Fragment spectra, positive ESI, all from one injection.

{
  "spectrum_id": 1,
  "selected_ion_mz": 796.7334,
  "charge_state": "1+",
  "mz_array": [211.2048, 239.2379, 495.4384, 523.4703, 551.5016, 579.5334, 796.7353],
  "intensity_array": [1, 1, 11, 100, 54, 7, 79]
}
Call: Level 3: TG 46:0 | C49H94O6 | [M+NH4]+. Only the total of carbons and double bonds is known. Elutes at 10.4 min.
Fragment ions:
- 796.7353 = precursor
- 579.5334 = C37H71O4+
- 551.5016 = C35H67O4+
- 523.4703 = C33H63O4+
- 495.4384 = C31H59O4+

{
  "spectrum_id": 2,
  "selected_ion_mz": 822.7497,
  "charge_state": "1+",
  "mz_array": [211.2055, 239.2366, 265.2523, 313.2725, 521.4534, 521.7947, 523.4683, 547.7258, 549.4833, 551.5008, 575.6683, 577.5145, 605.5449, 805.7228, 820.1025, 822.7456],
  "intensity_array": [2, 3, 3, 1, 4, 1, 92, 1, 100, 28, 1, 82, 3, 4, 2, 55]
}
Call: [M+NH4]+ of TG 48:1, C51H96O6 (rule-based lipid annotation). Elutes at 10.4 min.
Fragment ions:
- 551.5008 = C35H67O4+
- 521.4534 = C33H61O4+

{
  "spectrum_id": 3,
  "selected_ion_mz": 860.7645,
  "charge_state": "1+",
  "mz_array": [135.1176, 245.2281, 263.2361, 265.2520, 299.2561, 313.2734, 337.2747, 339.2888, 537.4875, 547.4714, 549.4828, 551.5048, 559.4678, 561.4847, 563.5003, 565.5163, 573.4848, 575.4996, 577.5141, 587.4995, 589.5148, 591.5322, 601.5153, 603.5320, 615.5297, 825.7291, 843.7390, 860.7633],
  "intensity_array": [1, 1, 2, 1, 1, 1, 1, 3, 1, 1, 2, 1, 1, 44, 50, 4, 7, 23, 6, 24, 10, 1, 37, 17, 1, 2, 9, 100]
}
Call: Lipid: TG 51:3 (C54H98O6, [M+NH4]+). Only the total of carbons and double bonds is known. Elutes at 10.4 min.
Fragment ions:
- 860.7633 = precursor
- 843.7390 = C54H99O6+
- 603.5320 = C39H71O4+
- 573.4848 = C37H65O4+
- 565.5163 = C36H69O4+
- 563.5003 = C36H67O4+
- 561.4847 = C36H65O4+
- 339.2888 = C21H39O3+

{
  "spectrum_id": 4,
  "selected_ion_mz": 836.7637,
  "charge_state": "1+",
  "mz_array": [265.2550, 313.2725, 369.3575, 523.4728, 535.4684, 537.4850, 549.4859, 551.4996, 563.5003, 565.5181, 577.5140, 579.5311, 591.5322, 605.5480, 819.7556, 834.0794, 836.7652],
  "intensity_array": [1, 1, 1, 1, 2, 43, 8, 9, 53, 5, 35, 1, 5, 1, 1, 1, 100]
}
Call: Lipid: TG 49:1 (C52H98O6, [M+NH4]+). Elutes at 10.5 min.
Fragment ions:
- 836.7652 = precursor
- 591.5322 = C38H71O4+
- 565.5181 = C36H69O4+
- 563.5003 = C36H67O4+
- 549.4859 = C35H65O4+
- 537.4850 = C34H65O4+

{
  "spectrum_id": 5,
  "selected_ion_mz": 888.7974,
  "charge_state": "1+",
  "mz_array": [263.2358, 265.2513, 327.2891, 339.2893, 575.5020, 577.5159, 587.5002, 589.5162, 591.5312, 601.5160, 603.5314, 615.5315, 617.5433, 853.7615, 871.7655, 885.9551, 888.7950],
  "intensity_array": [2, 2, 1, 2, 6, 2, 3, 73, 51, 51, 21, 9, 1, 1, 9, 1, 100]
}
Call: Lipid: TG 53:3 (C56H102O6, [M+NH4]+). Elutes at 10.6 min.
Fragment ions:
- 888.7950 = precursor
- 615.5315 = C40H71O4+
- 603.5314 = C39H71O4+
- 601.5160 = C39H69O4+
- 591.5312 = C38H71O4+
- 589.5162 = C38H69O4+
- 587.5002 = C38H67O4+
- 575.5020 = C37H67O4+

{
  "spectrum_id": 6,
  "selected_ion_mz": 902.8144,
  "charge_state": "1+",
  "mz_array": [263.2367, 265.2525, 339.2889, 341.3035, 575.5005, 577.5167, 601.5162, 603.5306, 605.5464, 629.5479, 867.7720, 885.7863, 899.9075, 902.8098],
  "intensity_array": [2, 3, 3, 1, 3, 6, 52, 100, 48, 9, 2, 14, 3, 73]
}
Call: triacylglycerol; TG 54:3; C57H104O6; [M+NH4]+. Elutes at 10.7 min.
Fragment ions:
- 902.8098 = precursor
- 885.7863 = C57H105O6+
- 629.5479 = C41H73O4+
- 601.5162 = C39H69O4+
- 577.5167 = C37H69O4+

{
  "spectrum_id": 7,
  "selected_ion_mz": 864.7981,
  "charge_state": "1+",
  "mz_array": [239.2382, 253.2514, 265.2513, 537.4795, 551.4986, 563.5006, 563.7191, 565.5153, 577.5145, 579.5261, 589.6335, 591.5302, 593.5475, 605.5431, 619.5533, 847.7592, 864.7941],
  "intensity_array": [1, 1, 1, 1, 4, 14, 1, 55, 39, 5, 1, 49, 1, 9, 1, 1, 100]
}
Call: Level 3: TG 51:1 | C54H102O6 | [M+NH4]+. Elutes at 10.8 min.
Fragment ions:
- 864.7941 = precursor
- 605.5431 = C38H71NO4+•
- 563.5006 = C36H67O4+

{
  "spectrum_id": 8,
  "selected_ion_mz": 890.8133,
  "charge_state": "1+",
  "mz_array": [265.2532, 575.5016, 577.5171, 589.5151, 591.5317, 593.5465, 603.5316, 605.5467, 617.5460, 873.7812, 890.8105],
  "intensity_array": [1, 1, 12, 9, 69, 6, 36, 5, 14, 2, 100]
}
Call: Lipid: TG 53:2 (C56H104O6, [M+NH4]+). Elutes at 10.8 min.
Fragment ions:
- 890.8105 = precursor
- 605.5467 = C39H73O4+
- 603.5316 = C39H71O4+
- 591.5317 = C38H71O4+
- 577.5171 = C37H69O4+

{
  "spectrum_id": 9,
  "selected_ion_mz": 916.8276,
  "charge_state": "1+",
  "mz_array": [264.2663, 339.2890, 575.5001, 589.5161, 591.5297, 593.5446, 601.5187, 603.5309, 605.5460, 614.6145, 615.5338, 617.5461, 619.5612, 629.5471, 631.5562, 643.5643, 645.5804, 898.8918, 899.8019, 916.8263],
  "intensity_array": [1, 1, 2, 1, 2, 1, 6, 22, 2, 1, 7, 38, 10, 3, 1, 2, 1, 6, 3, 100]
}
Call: Level 3: TG 55:3 | C58H106O6 | [M+NH4]+. Elutes at 10.8 min.
Fragment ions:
- 916.8263 = precursor
- 899.8019 = C58H107O6+
- 643.5643 = C42H75O4+
- 629.5471 = C41H73O4+
- 615.5338 = C40H71O4+
- 601.5187 = C39H69O4+
- 575.5001 = C37H67O4+

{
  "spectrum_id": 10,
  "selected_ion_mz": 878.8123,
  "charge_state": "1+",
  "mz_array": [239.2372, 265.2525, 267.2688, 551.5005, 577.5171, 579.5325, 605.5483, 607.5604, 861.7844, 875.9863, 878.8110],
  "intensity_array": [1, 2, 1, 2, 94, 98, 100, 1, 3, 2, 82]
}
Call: Level 3: TG 52:1 | C55H104O6 | [M+NH4]+. Only the total of carbons and double bonds is known. Elutes at 10.9 min.
Fragment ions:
- 878.8110 = precursor
- 605.5483 = C39H73O4+
- 579.5325 = C37H71O4+
- 577.5171 = C37H69O4+

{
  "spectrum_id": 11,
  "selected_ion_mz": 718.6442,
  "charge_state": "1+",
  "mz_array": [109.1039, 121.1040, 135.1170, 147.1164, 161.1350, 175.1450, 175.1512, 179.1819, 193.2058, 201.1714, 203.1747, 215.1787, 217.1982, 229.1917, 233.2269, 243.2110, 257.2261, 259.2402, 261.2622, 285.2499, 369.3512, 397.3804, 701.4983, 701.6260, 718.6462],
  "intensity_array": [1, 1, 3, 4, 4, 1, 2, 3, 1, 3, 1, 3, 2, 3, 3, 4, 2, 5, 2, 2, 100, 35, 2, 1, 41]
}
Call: cholesteryl ester; CE 22:4; C49H80O2; [M+NH4]+. Elutes at 10.9 min.
Fragment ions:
- 718.6462 = precursor
- 369.3512 = C27H45+
- 147.1164 = C11H15+

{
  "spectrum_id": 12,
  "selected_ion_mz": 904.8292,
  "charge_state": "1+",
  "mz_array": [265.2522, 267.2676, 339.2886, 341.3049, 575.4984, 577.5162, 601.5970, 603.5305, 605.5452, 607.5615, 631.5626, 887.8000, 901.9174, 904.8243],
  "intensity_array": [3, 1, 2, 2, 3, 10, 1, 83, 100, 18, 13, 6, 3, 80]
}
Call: Level 3: TG 54:2 | C57H106O6 | [M+NH4]+. Elutes at 10.9 min.
Fragment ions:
- 904.8243 = precursor
- 631.5626 = C41H75O4+
- 577.5162 = C37H69O4+

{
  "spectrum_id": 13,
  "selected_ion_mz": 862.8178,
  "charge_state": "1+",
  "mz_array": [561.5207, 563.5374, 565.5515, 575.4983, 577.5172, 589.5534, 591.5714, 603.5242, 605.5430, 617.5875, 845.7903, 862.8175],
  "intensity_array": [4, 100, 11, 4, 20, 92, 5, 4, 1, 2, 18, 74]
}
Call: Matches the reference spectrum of TG O-52:2: C55H104O5, ion [M+NH4]+. Elutes at 11.0 min.
Fragment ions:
- 862.8175 = precursor
- 589.5534 = C39H73O3+
- 577.5172 = C37H69O4+
- 563.5374 = C37H71O3+

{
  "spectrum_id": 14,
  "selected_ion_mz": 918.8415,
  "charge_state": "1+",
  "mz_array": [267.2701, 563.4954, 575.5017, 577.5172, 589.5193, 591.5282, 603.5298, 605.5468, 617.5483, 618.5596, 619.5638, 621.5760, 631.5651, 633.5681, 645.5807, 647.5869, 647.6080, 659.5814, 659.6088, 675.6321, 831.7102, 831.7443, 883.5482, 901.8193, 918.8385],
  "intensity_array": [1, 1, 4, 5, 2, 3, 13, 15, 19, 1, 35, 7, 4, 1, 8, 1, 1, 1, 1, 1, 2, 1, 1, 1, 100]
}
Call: Level 3: TG 55:2 | C58H108O6 | [M+NH4]+. Elutes at 11.0 min.
Fragment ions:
- 645.5807 = C42H77O4+
- 631.5651 = C41H75O4+
- 619.5638 = C40H75O4+
- 617.5483 = C40H73O4+
- 605.5468 = C39H73O4+
- 589.5193 = C38H69O4+
- 577.5172 = C37H69O4+
- 575.5017 = C37H67O4+

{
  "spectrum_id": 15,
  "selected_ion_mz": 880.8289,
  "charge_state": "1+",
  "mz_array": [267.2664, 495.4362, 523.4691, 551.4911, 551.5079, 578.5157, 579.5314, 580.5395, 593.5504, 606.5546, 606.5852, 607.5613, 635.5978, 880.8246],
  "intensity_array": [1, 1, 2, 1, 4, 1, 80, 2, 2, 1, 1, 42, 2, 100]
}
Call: Level 3: TG 52:0 | C55H106O6 | [M+NH4]+. Elutes at 11.1 min.
Fragment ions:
- 880.8246 = precursor
- 579.5314 = C37H71O4+
- 551.5079 = C35H67O4+

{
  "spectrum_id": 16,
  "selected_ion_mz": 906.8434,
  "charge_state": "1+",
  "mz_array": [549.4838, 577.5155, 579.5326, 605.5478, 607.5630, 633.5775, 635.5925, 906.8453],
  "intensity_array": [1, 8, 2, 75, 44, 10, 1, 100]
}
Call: triacylglycerol; TG 54:1; C57H108O6; [M+NH4]+. Elutes at 11.1 min.
Fragment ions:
- 906.8453 = precursor
- 607.5630 = C39H75O4+
- 605.5478 = C39H73O4+

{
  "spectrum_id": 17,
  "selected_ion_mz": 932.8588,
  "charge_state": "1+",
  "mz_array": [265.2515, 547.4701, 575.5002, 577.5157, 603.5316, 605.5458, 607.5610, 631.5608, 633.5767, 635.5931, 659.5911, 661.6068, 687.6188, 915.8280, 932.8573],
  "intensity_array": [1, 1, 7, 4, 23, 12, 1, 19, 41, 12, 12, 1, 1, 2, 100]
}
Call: Level 3: TG 56:2 | C59H110O6 | [M+NH4]+. Sum composition; the individual chains are not resolved. Elutes at 11.1 min.
Fragment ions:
- 932.8573 = precursor
- 603.5316 = C39H71O4+
- 577.5157 = C37H69O4+
- 575.5002 = C37H67O4+

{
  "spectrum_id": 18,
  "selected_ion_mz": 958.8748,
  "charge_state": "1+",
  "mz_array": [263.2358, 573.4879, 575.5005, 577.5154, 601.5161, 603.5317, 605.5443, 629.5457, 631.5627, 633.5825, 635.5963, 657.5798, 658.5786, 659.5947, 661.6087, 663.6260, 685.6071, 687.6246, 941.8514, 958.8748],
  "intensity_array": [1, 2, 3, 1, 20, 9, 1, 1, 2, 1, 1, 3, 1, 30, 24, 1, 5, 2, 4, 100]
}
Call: [M+NH4]+ of TG 58:3, C61H112O6 (rule-based lipid annotation). Elutes at 11.2 min.
Fragment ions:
- 958.8748 = precursor
- 941.8514 = C61H113O6+
- 687.6246 = C45H83O4+
- 659.5947 = C43H79O4+
- 657.5798 = C43H77O4+
- 631.5627 = C41H75O4+
- 603.5317 = C39H71O4+
- 601.5161 = C39H69O4+
- 575.5005 = C37H67O4+
- 573.4879 = C37H65O4+

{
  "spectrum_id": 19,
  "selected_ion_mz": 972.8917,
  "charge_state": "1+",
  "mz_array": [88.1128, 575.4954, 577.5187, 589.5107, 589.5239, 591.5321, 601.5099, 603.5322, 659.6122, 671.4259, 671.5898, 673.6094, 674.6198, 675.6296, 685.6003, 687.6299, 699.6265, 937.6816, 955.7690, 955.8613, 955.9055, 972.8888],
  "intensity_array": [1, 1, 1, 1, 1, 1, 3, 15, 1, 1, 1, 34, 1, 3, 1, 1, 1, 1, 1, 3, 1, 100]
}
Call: [M+NH4]+ of TG 59:3, C62H114O6 (rule-based lipid annotation). Elutes at 11.2 min.
Fragment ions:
- 972.8888 = precursor
- 675.6296 = C44H83O4+
- 673.6094 = C44H81O4+
- 603.5322 = C39H71O4+

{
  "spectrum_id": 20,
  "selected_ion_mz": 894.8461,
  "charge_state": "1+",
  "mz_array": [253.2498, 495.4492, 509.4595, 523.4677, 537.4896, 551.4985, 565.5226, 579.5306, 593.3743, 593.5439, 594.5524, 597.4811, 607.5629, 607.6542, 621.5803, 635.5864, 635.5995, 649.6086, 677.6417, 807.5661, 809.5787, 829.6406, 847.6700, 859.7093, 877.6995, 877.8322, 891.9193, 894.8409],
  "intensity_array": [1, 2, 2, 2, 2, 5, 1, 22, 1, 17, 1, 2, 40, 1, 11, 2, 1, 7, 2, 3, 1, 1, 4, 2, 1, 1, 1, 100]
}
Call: [M+NH4]+ of TG 53:0, C56H108O6 (rule-based lipid annotation). Only the total of carbons and double bonds is known. Elutes at 11.2 min.
Fragment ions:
- 894.8409 = precursor
- 677.6417 = C44H85O4+
- 621.5803 = C40H77O4+
- 607.5629 = C39H75O4+
- 537.4896 = C34H65O4+
- 509.4595 = C32H61O4+

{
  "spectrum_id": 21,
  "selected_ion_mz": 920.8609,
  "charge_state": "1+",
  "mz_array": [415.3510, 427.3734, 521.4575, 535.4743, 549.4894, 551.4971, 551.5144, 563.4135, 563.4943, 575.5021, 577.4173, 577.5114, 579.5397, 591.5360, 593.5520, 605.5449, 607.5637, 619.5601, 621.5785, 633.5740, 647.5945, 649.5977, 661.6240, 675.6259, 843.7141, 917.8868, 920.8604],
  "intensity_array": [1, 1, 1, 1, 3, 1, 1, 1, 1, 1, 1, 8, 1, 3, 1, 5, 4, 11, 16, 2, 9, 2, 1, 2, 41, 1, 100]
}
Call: triacylglycerol; TG 55:1; C58H110O6; [M+NH4]+. Sum composition; the individual chains are not resolved. Elutes at 11.2 min.
Fragment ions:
- 920.8604 = precursor
- 675.6259 = C44H83O4+
- 647.5945 = C42H79O4+
- 621.5785 = C40H77O4+
- 607.5637 = C39H75O4+
- 591.5360 = C38H71O4+
- 577.5114 = C36H67NO4+•
- 549.4894 = C35H65O4+

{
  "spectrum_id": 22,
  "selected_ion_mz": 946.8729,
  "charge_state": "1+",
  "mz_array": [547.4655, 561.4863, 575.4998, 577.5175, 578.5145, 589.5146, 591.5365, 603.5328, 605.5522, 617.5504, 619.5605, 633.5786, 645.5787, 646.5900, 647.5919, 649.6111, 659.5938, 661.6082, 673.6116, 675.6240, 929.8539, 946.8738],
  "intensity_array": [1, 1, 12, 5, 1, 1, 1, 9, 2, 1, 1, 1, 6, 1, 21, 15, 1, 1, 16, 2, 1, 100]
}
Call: [M+NH4]+ of TG 57:2, C60H112O6 (rule-based lipid annotation). Elutes at 11.3 min.
Fragment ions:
- 946.8738 = precursor
- 673.6116 = C44H81O4+
- 659.5938 = C43H79O4+
- 649.6111 = C42H81O4+
- 645.5787 = C42H77O4+
- 633.5786 = C41H77O4+
- 605.5522 = C39H73O4+
- 603.5328 = C39H71O4+
- 578.5145 = C36H68NO4+
- 577.5175 = C37H69O4+
- 561.4863 = C36H65O4+

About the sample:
Source: Homo sapiens
Time: visit 3
Material: plasma
Clinical group: metabolic syndrome
Project: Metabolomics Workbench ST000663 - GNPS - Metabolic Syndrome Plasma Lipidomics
